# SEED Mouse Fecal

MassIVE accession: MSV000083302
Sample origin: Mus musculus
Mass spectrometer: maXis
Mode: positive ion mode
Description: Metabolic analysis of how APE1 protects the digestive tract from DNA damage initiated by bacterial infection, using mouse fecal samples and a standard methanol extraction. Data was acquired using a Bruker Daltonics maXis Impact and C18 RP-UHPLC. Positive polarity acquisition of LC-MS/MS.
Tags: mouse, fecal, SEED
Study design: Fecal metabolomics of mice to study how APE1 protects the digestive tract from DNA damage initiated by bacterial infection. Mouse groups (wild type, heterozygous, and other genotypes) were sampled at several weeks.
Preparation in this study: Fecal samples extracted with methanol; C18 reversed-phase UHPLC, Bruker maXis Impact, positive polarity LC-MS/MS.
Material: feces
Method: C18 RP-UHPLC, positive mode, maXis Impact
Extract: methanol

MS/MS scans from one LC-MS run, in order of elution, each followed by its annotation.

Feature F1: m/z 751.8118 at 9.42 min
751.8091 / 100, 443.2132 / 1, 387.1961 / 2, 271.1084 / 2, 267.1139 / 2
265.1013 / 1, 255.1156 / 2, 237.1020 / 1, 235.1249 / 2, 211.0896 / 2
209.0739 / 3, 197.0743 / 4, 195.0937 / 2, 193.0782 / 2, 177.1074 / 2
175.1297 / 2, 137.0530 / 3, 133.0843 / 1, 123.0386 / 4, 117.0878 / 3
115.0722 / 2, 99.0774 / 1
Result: No confident match or formula.

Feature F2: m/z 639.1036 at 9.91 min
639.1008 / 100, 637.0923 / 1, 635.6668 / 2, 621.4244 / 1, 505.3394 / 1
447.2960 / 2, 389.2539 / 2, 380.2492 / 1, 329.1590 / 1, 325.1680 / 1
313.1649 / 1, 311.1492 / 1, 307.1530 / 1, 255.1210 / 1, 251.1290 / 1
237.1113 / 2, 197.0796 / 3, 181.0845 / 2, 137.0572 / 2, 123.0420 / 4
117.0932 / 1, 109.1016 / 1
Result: No annotation.

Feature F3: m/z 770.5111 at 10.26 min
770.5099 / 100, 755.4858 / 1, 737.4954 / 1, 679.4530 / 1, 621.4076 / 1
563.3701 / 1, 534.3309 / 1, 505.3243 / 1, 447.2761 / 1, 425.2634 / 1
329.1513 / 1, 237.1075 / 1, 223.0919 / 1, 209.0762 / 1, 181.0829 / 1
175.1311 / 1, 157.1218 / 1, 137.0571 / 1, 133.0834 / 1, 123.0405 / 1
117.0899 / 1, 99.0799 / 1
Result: Unknown.

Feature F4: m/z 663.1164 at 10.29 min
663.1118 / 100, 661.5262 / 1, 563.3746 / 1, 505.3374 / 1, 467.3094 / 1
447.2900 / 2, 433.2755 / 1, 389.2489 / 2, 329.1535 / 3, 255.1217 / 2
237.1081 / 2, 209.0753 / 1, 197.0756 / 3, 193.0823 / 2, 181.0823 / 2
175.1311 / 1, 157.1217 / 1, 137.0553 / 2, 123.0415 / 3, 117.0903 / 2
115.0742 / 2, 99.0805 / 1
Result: Unassigned.

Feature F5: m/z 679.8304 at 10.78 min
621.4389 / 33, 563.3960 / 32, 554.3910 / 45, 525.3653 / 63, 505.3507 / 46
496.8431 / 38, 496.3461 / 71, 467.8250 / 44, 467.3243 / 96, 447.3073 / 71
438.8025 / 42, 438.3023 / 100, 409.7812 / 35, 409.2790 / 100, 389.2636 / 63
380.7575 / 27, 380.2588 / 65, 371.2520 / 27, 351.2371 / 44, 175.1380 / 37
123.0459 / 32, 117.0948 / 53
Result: No confident match or formula.

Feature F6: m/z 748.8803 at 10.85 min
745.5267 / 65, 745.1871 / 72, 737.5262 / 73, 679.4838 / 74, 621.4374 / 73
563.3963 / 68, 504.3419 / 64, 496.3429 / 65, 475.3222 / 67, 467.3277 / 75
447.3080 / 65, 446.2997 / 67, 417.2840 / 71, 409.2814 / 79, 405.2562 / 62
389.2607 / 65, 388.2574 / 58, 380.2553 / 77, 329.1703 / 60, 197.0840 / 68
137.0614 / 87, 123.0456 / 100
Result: Unassigned.

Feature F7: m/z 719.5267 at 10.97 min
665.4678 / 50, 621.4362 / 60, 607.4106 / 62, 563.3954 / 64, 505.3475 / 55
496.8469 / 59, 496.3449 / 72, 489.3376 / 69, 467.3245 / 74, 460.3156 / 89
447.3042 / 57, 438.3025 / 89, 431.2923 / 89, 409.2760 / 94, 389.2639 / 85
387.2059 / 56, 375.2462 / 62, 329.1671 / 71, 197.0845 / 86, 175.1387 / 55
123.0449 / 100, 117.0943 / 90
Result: Unknown.

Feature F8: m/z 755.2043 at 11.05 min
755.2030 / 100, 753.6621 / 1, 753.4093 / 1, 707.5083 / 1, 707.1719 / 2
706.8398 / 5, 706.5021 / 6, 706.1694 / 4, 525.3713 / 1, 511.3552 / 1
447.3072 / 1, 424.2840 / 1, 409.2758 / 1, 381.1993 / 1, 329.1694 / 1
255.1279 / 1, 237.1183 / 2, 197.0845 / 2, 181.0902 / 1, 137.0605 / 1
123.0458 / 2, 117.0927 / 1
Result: No confident match or formula.

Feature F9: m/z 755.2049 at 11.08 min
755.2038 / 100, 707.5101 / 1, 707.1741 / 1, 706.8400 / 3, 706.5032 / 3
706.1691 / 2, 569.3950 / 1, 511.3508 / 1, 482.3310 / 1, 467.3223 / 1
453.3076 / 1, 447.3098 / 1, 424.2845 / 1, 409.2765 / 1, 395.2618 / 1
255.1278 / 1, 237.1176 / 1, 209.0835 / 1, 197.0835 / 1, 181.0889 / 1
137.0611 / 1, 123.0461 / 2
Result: Unknown.

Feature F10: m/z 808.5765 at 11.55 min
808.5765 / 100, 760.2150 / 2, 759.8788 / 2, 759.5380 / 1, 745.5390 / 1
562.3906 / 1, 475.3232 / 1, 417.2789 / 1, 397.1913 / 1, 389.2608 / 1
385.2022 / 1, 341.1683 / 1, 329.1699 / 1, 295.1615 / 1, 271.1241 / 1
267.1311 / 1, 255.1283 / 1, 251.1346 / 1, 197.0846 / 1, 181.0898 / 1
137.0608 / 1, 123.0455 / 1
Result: No confident match or formula.

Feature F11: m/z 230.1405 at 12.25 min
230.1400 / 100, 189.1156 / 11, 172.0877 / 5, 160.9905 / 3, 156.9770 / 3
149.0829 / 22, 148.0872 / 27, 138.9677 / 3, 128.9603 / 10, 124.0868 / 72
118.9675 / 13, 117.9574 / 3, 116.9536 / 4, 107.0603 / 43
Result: Composition C12H16N5+; not identified further. Likely class: Diazines. (p = 1.00).
Peak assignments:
- 107.0603 = C6H7N2+
- 124.0868 = C6H10N3+
- 148.0872 = C8H10N3+
- 149.0829 = C7H9N4+
- 172.0877 = C10H10N3+
- 230.1400 = precursor
